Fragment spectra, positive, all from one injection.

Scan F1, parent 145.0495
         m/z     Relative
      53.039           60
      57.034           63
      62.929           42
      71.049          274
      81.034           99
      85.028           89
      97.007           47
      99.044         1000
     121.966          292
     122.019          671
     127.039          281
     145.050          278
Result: Composition C6H9O4+; not identified further. It comes off at 8.7 min.
Peak formulas, by exact mass: m/z 145.050 C6H9O4+ (precursor); m/z 127.039 C6H7O3+ (loss of H2O); m/z 99.044 C5H7O2+ (loss of CH2O2); m/z 85.028 C4H5O2+ (loss of C2H4O2); m/z 81.034 C5H5O+ (loss of CH2O2 + H2O); m/z 71.049 C4H7O+ (loss of C2H2O3); m/z 57.034 C3H5O+ (loss of C3H4O3); m/z 53.039 C4H5+ (loss of C2H4O4)

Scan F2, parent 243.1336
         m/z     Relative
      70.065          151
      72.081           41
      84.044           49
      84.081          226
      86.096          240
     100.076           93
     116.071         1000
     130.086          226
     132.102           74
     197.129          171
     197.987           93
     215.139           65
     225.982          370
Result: Ion C11H19N2O4+, likely [M+H]+ of C11H18N2O4; structure open. It comes off at 9.2 min.
Peak formulas, by exact mass: m/z 215.139 C10H19N2O3+ (loss of CO); m/z 197.129 C10H17N2O2+ (loss of CH2O2); m/z 132.102 C6H14NO2+ (loss of C5H5NO2); m/z 130.086 C6H12NO2+ (loss of C5H7NO2); m/z 116.071 C5H10NO2+ (loss of C6H9NO2); m/z 100.076 C5H10NO+ (loss of C6H9NO3); m/z 86.096 C5H12N+ (loss of C6H7NO4); m/z 84.081 C5H10N+ (loss of C6H9NO4); m/z 84.044 C4H6NO+ (loss of C7H13NO3); m/z 72.081 C4H10N+ (loss of C7H9NO4); m/z 70.065 C4H8N+ (loss of C7H11NO4)
Ranked candidates for C11H18N2O4 [M+H]+: CC(C)C(NC=O)C(=O)N1CCCC1C(=O)O, p=0.21; other, p=0.79

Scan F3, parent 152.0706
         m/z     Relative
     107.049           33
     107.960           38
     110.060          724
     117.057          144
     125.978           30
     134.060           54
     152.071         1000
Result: Composition C8H10NO2+; not identified further. It comes off at 8.8 min.
Peak formulas, by exact mass: m/z 152.071 C8H10NO2+ (precursor); m/z 134.060 C8H8NO+ (loss of H2O); m/z 117.057 C8H7N+•; m/z 110.060 C6H8NO+ (loss of C2H2O); m/z 107.049 C7H7O+ (loss of CH3NO)

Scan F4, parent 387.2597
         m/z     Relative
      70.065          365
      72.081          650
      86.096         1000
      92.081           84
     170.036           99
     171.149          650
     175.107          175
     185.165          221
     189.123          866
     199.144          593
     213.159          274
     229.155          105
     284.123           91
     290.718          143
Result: Ion C18H35N4O5+, likely [M+H]+ of C18H34N4O5; structure open. Class: Polypeptides. It comes off at 8.8 min.
Peak formulas, by exact mass: m/z 229.155 C11H21N2O3+ (loss of C7H14N2O2); m/z 213.159 C11H21N2O2+ (loss of C7H14N2O3); m/z 199.144 C10H19N2O2+ (loss of C8H16N2O3); m/z 189.123 C8H17N2O3+ (loss of C10H18N2O2); m/z 185.165 C10H21N2O+; m/z 175.107 C7H15N2O3+; m/z 171.149 C9H19N2O+; m/z 86.096 C5H12N+; m/z 72.081 C4H10N+; m/z 70.065 C4H8N+

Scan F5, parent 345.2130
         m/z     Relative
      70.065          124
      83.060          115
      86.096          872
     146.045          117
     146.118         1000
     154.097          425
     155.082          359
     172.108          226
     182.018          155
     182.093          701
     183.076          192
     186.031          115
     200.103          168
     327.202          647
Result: Ion C15H29N4O5+, likely [M+H]+ of C15H28N4O5; structure open. It comes off at 9.2 min.
Peak formulas, by exact mass: m/z 327.202 C15H27N4O4+ (loss of H2O); m/z 200.103 C8H14N3O3+ (loss of C7H15NO2); m/z 186.031 C11H6O3+•; m/z 183.076 C8H11N2O3+ (loss of C7H18N2O2); m/z 182.093 C8H12N3O2+ (loss of C7H17NO3); m/z 172.108 C7H14N3O2+ (loss of C8H15NO3); m/z 155.082 C7H11N2O2+ (loss of C8H18N2O3); m/z 154.097 C7H12N3O+ (loss of C8H17NO4); m/z 146.118 C7H16NO2+ (loss of C8H13N3O3); m/z 146.045 C5H8NO4+ (loss of C10H21N3O); m/z 86.096 C5H12N+; m/z 83.060 C4H7N2+; m/z 70.065 C4H8N+
Ranked candidates for C15H28N4O5 [M+H]+: COC(=O)C(CC(C)C)NC(=O)C(C)NC(=O)C(N)CCC(N)=O (in silico), p=0.13; CCC(C)C(NC(=O)C(C)NC(=O)C(N)CCC(N)=O)C(=O)OC (in silico), p=0.04; other, p=0.83

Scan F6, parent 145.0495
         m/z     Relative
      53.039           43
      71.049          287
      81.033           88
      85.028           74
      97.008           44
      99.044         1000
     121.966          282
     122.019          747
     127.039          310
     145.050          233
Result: Composition C6H9O4+; not identified further. It comes off at 8.9 min.
Peak formulas, by exact mass: m/z 145.050 C6H9O4+ (precursor); m/z 127.039 C6H7O3+ (loss of H2O); m/z 99.044 C5H7O2+ (loss of CH2O2); m/z 85.028 C4H5O2+ (loss of C2H4O2); m/z 81.033 C5H5O+ (loss of CH2O2 + H2O); m/z 71.049 C4H7O+ (loss of C2H2O3); m/z 53.039 C4H5+ (loss of C2H4O4)

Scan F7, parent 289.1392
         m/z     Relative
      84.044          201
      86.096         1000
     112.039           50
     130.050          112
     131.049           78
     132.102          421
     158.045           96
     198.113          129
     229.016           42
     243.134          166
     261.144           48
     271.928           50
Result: Ion C12H21N2O6+, likely [M+H]+ of C12H20N2O6; structure open. Class: Carboxylic acids and derivatives. It comes off at 9.5 min.
Peak formulas, by exact mass: m/z 261.144 C11H21N2O5+ (loss of CO); m/z 243.134 C11H19N2O4+ (loss of CH2O2); m/z 198.113 C10H16NO3+ (loss of C2H5NO3); m/z 158.045 C6H8NO4+ (loss of C6H13NO2); m/z 132.102 C6H14NO2+ (loss of C6H7NO4); m/z 131.049 C9H7O+ (loss of C3H14N2O5); m/z 130.050 C5H8NO3+ (loss of C7H13NO3); m/z 112.039 C5H6NO2+ (loss of C7H15NO4); m/z 86.096 C5H12N+; m/z 84.044 C4H6NO+

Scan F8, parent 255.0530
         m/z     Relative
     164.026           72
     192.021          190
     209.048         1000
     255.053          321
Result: Ion C11H12ClN2O3+, likely [M+H]+ of C11H11ClN2O3; structure open. It comes off at 9.3 min.
Peak formulas, by exact mass: m/z 255.053 C11H12ClN2O3+ (precursor); m/z 209.048 C10H10ClN2O+ (loss of CH2O2); m/z 192.021 C10H7ClNO+ (loss of CH5NO2); m/z 164.026 C9H7ClN+ (loss of C2H5NO3)
Ranked candidates for C11H11ClN2O3 [M+H]+: NC(CC1C(=O)Nc2cccc(Cl)c21)C(=O)O (in silico), p=0.10; NC(CC1C(=O)Nc2ccc(Cl)cc21)C(=O)O (in silico), p=0.04; other, p=0.86

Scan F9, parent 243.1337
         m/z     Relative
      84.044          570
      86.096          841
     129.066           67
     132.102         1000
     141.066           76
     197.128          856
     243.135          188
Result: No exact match. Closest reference: Pyroglutamylvaline, CC(C)C(NC(=O)C1CCC(=O)N1)C(=O)O ([M+H]+ 229.1183), shifted by +14.0157 (+CH2). That gives C11H18N2O4 ([M+H]+). Most simply one more CH2 (methylated form or homolog), position undetermined. Treat the relationship as a lead only. May be an in-source fragment of F7. It comes off at 9.5 min.
Peak formulas, by exact mass: m/z 243.135 C11H19N2O4+ (precursor); m/z 197.128 C10H17N2O2+ (loss of CH2O2); m/z 132.102 C6H14NO2+ (loss of C5H5NO2); m/z 129.066 C5H9N2O2+ (loss of C6H10O2); m/z 86.096 C5H12N+ (loss of C6H7NO4); m/z 84.044 C4H6NO+ (loss of C7H13NO3)

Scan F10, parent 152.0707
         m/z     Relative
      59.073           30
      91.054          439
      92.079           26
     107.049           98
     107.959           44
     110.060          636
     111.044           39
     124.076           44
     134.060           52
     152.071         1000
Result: Composition C8H10NO2+; not identified further. It comes off at 9.2 min.
Peak formulas, by exact mass: m/z 152.071 C8H10NO2+ (precursor); m/z 134.060 C8H8NO+ (loss of H2O); m/z 124.076 C7H10NO+ (loss of CO); m/z 111.044 C6H7O2+ (loss of C2H3N); m/z 110.060 C6H8NO+ (loss of C2H2O); m/z 107.049 C7H7O+ (loss of CH3NO); m/z 91.054 C7H7+ (loss of CH3NO2)

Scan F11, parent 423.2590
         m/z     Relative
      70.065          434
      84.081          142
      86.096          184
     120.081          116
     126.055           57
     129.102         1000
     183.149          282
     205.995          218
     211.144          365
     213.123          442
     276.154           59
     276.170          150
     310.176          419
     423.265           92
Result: Ion C21H35N4O5+, likely [M+H]+ of C21H34N4O5; structure open. It comes off at 8.6 min.
Peak formulas, by exact mass: m/z 310.176 C15H24N3O4+ (loss of C6H11NO); m/z 276.170 C15H22N3O2+ (loss of C6H13NO3); m/z 213.123 C10H17N2O3+; m/z 211.144 C11H19N2O2+; m/z 183.149 C10H19N2O+; m/z 129.102 C6H13N2O+; m/z 126.055 C6H8NO2+; m/z 120.081 C8H10N+; m/z 86.096 C5H12N+; m/z 84.081 C5H10N+; m/z 70.065 C4H8N+
Ranked candidates for C21H34N4O5 [M+H]+: CC(C)CC(N)C(=O)N1CCCC1C(=O)N1CCCC1C(=O)N1CCCC1C(=O)O (in silico), p=0.12; CCC(C)C(N)C(=O)N1CCCC1C(=O)N1CCCC1C(=O)N1CCCC1C(=O)O (in silico), p=0.09; other, p=0.79

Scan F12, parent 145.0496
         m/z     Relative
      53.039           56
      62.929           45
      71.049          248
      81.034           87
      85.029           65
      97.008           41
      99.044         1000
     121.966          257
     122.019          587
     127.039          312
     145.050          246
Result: Composition C6H9O4+; not identified further. It comes off at 8.8 min.
Peak formulas, by exact mass: m/z 145.050 C6H9O4+ (precursor); m/z 127.039 C6H7O3+ (loss of H2O); m/z 99.044 C5H7O2+ (loss of CH2O2); m/z 85.029 C4H5O2+ (loss of C2H4O2); m/z 81.034 C5H5O+ (loss of CH2O2 + H2O); m/z 71.049 C4H7O+ (loss of C2H2O3); m/z 53.039 C4H5+ (loss of C2H4O4)

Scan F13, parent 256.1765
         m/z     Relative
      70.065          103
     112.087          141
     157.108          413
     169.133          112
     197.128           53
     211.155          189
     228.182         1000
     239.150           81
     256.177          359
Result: Tentative composition C11H22N5O2+. It comes off at 9.0 min.
Peak formulas, by exact mass: m/z 256.177 C11H22N5O2+ (precursor); m/z 239.150 C11H19N4O2+ (loss of NH3); m/z 228.182 C10H22N5O+ (loss of CO); m/z 211.155 C10H19N4O+ (loss of CH3NO); m/z 197.128 C10H17N2O2+ (loss of CH5N3); m/z 169.133 C9H17N2O+ (loss of C2H5N3O); m/z 157.108 C6H13N4O+ (loss of C5H9NO); m/z 112.087 C5H10N3+ (loss of C6H12N2O2); m/z 70.065 C4H8N+ (loss of C7H14N4O2)

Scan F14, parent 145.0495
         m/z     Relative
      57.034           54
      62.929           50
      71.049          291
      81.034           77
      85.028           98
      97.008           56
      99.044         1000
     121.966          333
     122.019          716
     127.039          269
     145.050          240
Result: Composition C6H9O4+; not identified further. May be an in-source fragment. It comes off at 9.2 min.
Peak formulas, by exact mass: m/z 145.050 C6H9O4+ (precursor); m/z 127.039 C6H7O3+ (loss of H2O); m/z 99.044 C5H7O2+ (loss of CH2O2); m/z 85.028 C4H5O2+ (loss of C2H4O2); m/z 81.034 C5H5O+ (loss of CH2O2 + H2O); m/z 71.049 C4H7O+ (loss of C2H2O3); m/z 57.034 C3H5O+ (loss of C3H4O3)

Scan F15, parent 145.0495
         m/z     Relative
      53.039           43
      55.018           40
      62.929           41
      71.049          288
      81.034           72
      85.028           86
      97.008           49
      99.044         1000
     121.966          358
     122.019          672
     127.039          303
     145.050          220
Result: Composition C6H9O4+; not identified further. It comes off at 9.3 min.
Peak formulas, by exact mass: m/z 145.050 C6H9O4+ (precursor); m/z 127.039 C6H7O3+ (loss of H2O); m/z 99.044 C5H7O2+ (loss of CH2O2); m/z 85.028 C4H5O2+ (loss of C2H4O2); m/z 81.034 C5H5O+ (loss of CH2O2 + H2O); m/z 71.049 C4H7O+ (loss of C2H2O3); m/z 55.018 C3H3O+ (loss of C3H6O3); m/z 53.039 C4H5+ (loss of C2H4O4)

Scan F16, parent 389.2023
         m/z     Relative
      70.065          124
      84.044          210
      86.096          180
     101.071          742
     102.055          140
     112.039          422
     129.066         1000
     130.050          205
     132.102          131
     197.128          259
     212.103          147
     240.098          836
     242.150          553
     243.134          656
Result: Ion C16H29N4O7+, likely [M+H]+ of C16H28N4O7; structure open. It comes off at 8.9 min.
Peak formulas, by exact mass: m/z 243.134 C11H19N2O4+ (loss of C5H10N2O3); m/z 242.150 C11H20N3O3+ (loss of C5H9NO4); m/z 240.098 C10H14N3O4+ (loss of C6H15NO3); m/z 212.103 C9H14N3O3+ (loss of C7H15NO4); m/z 197.128 C10H17N2O2+ (loss of C6H12N2O5); m/z 132.102 C6H14NO2+; m/z 130.050 C5H8NO3+; m/z 129.066 C5H9N2O2+; m/z 112.039 C5H6NO2+; m/z 102.055 C4H8NO2+; m/z 101.071 C4H9N2O+; m/z 86.096 C5H12N+; m/z 84.044 C4H6NO+; m/z 70.065 C4H8N+

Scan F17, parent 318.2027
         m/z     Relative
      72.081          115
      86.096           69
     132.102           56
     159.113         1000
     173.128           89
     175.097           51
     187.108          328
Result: Ion C14H28N3O5+, likely [M+H]+ of C14H27N3O5; structure open. It comes off at 8.9 min.
Peak formulas, by exact mass: m/z 187.108 C8H15N2O3+ (loss of C6H13NO2); m/z 175.097 C8H15O4+ (loss of C6H13N3O); m/z 173.128 C8H17N2O2+ (loss of C6H11NO3); m/z 159.113 C7H15N2O2+ (loss of C7H13NO3); m/z 132.102 C6H14NO2+ (loss of C8H14N2O3); m/z 86.096 C5H12N+; m/z 72.081 C4H10N+
Ranked candidates for C14H27N3O5 [M+H]+: Ser-Val-Leu, CC(C)CC(NC(=O)C(NC(=O)C(N)CO)C(C)C)C(=O)O, p=0.15; Ser-Val-Ile, CCC(C)C(NC(=O)C(NC(=O)C(N)CO)C(C)C)C(=O)O, p=0.12; other, p=0.73

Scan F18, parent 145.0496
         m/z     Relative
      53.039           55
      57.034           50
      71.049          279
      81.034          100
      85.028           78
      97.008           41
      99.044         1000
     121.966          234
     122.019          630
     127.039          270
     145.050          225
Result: Composition C6H9O4+; not identified further. It comes off at 8.6 min.
Peak formulas, by exact mass: m/z 145.050 C6H9O4+ (precursor); m/z 127.039 C6H7O3+ (loss of H2O); m/z 99.044 C5H7O2+ (loss of CH2O2); m/z 85.028 C4H5O2+ (loss of C2H4O2); m/z 81.034 C5H5O+ (loss of CH2O2 + H2O); m/z 71.049 C4H7O+ (loss of C2H2O3); m/z 57.034 C3H5O+ (loss of C3H4O3); m/z 53.039 C4H5+ (loss of C2H4O4)

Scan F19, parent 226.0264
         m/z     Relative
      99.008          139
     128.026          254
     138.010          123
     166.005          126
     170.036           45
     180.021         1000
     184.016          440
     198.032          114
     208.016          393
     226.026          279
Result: Composition C10H9ClNO3+; not identified further. It comes off at 8.6 min.
Peak formulas, by exact mass: m/z 226.026 C10H9ClNO3+ (precursor); m/z 208.016 C10H7ClNO2+ (loss of H2O); m/z 198.032 C9H9ClNO2+ (loss of CO); m/z 184.016 C8H7ClNO2+ (loss of C2H2O); m/z 180.021 C9H7ClNO+ (loss of CH2O2); m/z 170.036 C8H9ClNO+ (loss of C2O2); m/z 166.005 C8H5ClNO+ (loss of C2H4O2); m/z 138.010 C7H5ClN+ (loss of C3H4O3); m/z 128.026 C6H7ClN+ (loss of C4H2O3); m/z 99.008 C4H3O3+ (loss of C6H6ClN)

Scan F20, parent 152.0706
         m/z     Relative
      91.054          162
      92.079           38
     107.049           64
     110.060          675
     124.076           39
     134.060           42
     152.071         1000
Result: Composition C8H10NO2+; not identified further. It comes off at 9.5 min.
Peak formulas, by exact mass: m/z 152.071 C8H10NO2+ (precursor); m/z 134.060 C8H8NO+ (loss of H2O); m/z 124.076 C7H10NO+ (loss of CO); m/z 110.060 C6H8NO+ (loss of C2H2O); m/z 107.049 C7H7O+ (loss of CH3NO); m/z 91.054 C7H7+ (loss of CH3NO2)

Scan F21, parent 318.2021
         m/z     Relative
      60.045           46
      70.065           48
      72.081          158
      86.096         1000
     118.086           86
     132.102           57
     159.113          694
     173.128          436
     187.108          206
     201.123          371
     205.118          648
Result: Ion C14H28N3O5+, likely [M+H]+ of C14H27N3O5; structure open. It comes off at 8.8 min.
Peak formulas, by exact mass: m/z 205.118 C8H17N2O4+ (loss of C6H11NO); m/z 201.123 C9H17N2O3+ (loss of C5H11NO2); m/z 187.108 C8H15N2O3+ (loss of C6H13NO2); m/z 173.128 C8H17N2O2+ (loss of C6H11NO3); m/z 159.113 C7H15N2O2+ (loss of C7H13NO3); m/z 132.102 C6H14NO2+ (loss of C8H14N2O3); m/z 118.086 C5H12NO2+; m/z 86.096 C5H12N+; m/z 72.081 C4H10N+; m/z 70.065 C4H8N+; m/z 60.045 C2H6NO+

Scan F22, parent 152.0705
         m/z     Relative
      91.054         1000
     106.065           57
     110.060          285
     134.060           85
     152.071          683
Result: Ion C8H10NO2+, likely [M+H]+ of C8H9NO2; structure open. It comes off at 9.1 min.
Peak formulas, by exact mass: m/z 152.071 C8H10NO2+ (precursor); m/z 134.060 C8H8NO+ (loss of H2O); m/z 110.060 C6H8NO+ (loss of C2H2O); m/z 106.065 C7H8N+ (loss of CH2O2); m/z 91.054 C7H7+ (loss of CH3NO2)
Ranked candidates for C8H9NO2 [M+H]+: N-hydroxy-2-phenylacetamide, O=C(Cc1ccccc1)NO, p=0.12; Benzyl carbamate, NC(=O)OCc1ccccc1, p=0.03; other, p=0.85

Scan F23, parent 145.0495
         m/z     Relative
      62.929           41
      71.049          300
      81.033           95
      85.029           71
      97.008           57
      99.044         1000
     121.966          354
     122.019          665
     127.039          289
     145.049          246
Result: Composition C6H9O4+; not identified further. It comes off at 9.4 min.
Peak formulas, by exact mass: m/z 145.049 C6H9O4+ (precursor); m/z 127.039 C6H7O3+ (loss of H2O); m/z 99.044 C5H7O2+ (loss of CH2O2); m/z 85.029 C4H5O2+ (loss of C2H4O2); m/z 81.033 C5H5O+ (loss of CH2O2 + H2O); m/z 71.049 C4H7O+ (loss of C2H2O3)

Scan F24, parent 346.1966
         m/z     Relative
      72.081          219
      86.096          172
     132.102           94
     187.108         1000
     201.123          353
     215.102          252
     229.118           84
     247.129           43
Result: Ion C15H28N3O6+, likely [M+H]+ of C15H27N3O6; structure open. Class: Polypeptides. It comes off at 9.1 min.
Peak formulas, by exact mass: m/z 247.129 C10H19N2O5+ (loss of C5H9NO); m/z 229.118 C10H17N2O4+ (loss of C5H11NO2); m/z 215.102 C9H15N2O4+ (loss of C6H13NO2); m/z 201.123 C9H17N2O3+ (loss of C6H11NO3); m/z 187.108 C8H15N2O3+ (loss of C7H13NO3); m/z 132.102 C6H14NO2+; m/z 86.096 C5H12N+; m/z 72.081 C4H10N+
Ranked candidates for C15H27N3O6 [M+H]+: Val-Asp-Ile, CCC(C)C(NC(=O)C(CC(=O)O)NC(=O)C(N)C(C)C)C(=O)O, p=0.09; Val-Asp-Leu, CC(C)CC(NC(=O)C(CC(=O)O)NC(=O)C(N)C(C)C)C(=O)O, p=0.07; other, p=0.84

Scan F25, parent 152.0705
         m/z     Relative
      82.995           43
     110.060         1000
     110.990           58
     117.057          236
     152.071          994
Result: Composition C8H10NO2+; not identified further. It comes off at 8.6 min.
Peak formulas, by exact mass: m/z 152.071 C8H10NO2+ (precursor); m/z 117.057 C8H7N+•; m/z 110.060 C6H8NO+ (loss of C2H2O)

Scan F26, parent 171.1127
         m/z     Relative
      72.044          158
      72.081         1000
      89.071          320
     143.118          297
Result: Composition C8H15N2O2+; not identified further. Class: Carboxylic acids and derivatives. It comes off at 9.0 min.
Peak formulas, by exact mass: m/z 143.118 C7H15N2O+ (loss of CO); m/z 89.071 C3H9N2O+ (loss of C5H6O); m/z 72.081 C4H10N+ (loss of C4H5NO2); m/z 72.044 C3H6NO+ (loss of C5H9NO)

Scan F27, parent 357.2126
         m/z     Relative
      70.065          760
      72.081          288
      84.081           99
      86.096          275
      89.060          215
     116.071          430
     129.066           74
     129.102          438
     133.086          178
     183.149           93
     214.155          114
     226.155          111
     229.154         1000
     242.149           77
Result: Ion C16H29N4O5+, likely [M+H]+ of C16H28N4O5; structure open. It comes off at 8.6 min.
Peak formulas, by exact mass: m/z 242.149 C11H20N3O3+ (loss of C5H9NO2); m/z 229.154 C11H21N2O3+ (loss of C5H8N2O2); m/z 226.155 C11H20N3O2+ (loss of C5H9NO3); m/z 214.155 C10H20N3O2+ (loss of C6H9NO3); m/z 183.149 C10H19N2O+ (loss of C6H10N2O4); m/z 133.086 C6H13O3+; m/z 129.102 C6H13N2O+; m/z 129.066 C5H9N2O2+; m/z 116.071 C5H10NO2+; m/z 89.060 C4H9O2+; m/z 86.096 C5H12N+; m/z 84.081 C5H10N+; m/z 72.081 C4H10N+; m/z 70.065 C4H8N+

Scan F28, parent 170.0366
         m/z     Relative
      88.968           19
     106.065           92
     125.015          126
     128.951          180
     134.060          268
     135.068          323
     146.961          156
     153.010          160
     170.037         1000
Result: Composition C8H9ClNO+; not identified further. It comes off at 9.5 min.
Peak formulas, by exact mass: m/z 170.037 C8H9ClNO+ (precursor); m/z 153.010 C8H6ClO+ (loss of NH3); m/z 135.068 C8H9NO+•; m/z 134.060 C8H8NO+ (loss of HCl); m/z 125.015 C7H6Cl+ (loss of CH3NO); m/z 106.065 C7H8N+ (loss of CHClO)
Ranked candidates for C8H10ClNO2 [M+H-H2O]+: 4-(2-amino-1-hydroxyethyl)-2-chlorophenol, NCC(O)c1ccc(O)c(Cl)c1, p=0.29; 5-(2-amino-1-hydroxyethyl)-2-chlorophenol, NCC(O)c1ccc(Cl)c(O)c1, p=0.06; other, p=0.65

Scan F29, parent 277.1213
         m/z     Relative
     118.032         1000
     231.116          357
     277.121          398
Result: Ion C11H21N2O4S+, likely [M+H]+ of C11H20N2O4S; structure open. Class: Carboxylic acids and derivatives. It comes off at 9.4 min.
Peak formulas, by exact mass: m/z 277.121 C11H21N2O4S+ (precursor); m/z 231.116 C10H19N2O2S+ (loss of CH2O2); m/z 118.032 C4H8NOS+ (loss of C7H13NO3)

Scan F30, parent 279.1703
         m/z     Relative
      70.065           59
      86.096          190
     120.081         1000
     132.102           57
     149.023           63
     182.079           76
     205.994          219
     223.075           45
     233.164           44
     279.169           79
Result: Tentative: H-Phe-Leu-OH (C15H22N2O3, [M+H]+), CC(C)CC(NC(=O)C(N)Cc1ccccc1)C(=O)O, or a close isomer. Could also be Phenylalanylisoleucine (CCC(C)C(NC(=O)C(N)Cc1ccccc1)C(=O)O). It comes off at 9.5 min.
Peak formulas, by exact mass: m/z 279.169 C15H23N2O3+ (precursor); m/z 132.102 C6H14NO2+ (loss of C9H9NO); m/z 120.081 C8H10N+ (loss of C7H13NO3); m/z 86.096 C5H12N+ (loss of C10H11NO3); m/z 70.065 C4H8N+

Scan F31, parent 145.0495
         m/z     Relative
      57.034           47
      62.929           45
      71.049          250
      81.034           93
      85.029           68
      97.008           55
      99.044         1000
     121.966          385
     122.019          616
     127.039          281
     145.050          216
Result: Composition C6H9O4+; not identified further. It comes off at 9.5 min.
Peak formulas, by exact mass: m/z 145.050 C6H9O4+ (precursor); m/z 127.039 C6H7O3+ (loss of H2O); m/z 99.044 C5H7O2+ (loss of CH2O2); m/z 85.029 C4H5O2+ (loss of C2H4O2); m/z 81.034 C5H5O+ (loss of CH2O2 + H2O); m/z 71.049 C4H7O+ (loss of C2H2O3); m/z 57.034 C3H5O+ (loss of C3H4O3)

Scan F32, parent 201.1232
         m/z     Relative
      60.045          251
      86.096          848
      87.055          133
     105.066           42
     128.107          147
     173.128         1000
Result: Composition C9H17N2O3+; not identified further. Class: Carboxylic acids and derivatives. It comes off at 9.4 min.
Peak formulas, by exact mass: m/z 173.128 C8H17N2O2+ (loss of CO); m/z 128.107 C7H14NO+ (loss of C2H3NO2); m/z 105.066 C3H9N2O2+ (loss of C6H8O); m/z 87.055 C3H7N2O+ (loss of C6H10O2); m/z 86.096 C5H12N+ (loss of C4H5NO3); m/z 60.045 C2H6NO+ (loss of C7H11NO2)

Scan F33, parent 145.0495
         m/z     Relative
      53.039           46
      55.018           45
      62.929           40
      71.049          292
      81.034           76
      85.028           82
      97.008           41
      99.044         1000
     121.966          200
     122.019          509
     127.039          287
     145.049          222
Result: Composition C6H9O4+; not identified further. It comes off at 8.5 min.
Peak formulas, by exact mass: m/z 145.049 C6H9O4+ (precursor); m/z 127.039 C6H7O3+ (loss of H2O); m/z 99.044 C5H7O2+ (loss of CH2O2); m/z 85.028 C4H5O2+ (loss of C2H4O2); m/z 81.034 C5H5O+ (loss of CH2O2 + H2O); m/z 71.049 C4H7O+ (loss of C2H2O3); m/z 55.018 C3H3O+ (loss of C3H6O3); m/z 53.039 C4H5+ (loss of C2H4O4)

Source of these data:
Species: Homo sapiens
Method: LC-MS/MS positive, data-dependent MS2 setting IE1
Material: vaginal fluid
Dataset: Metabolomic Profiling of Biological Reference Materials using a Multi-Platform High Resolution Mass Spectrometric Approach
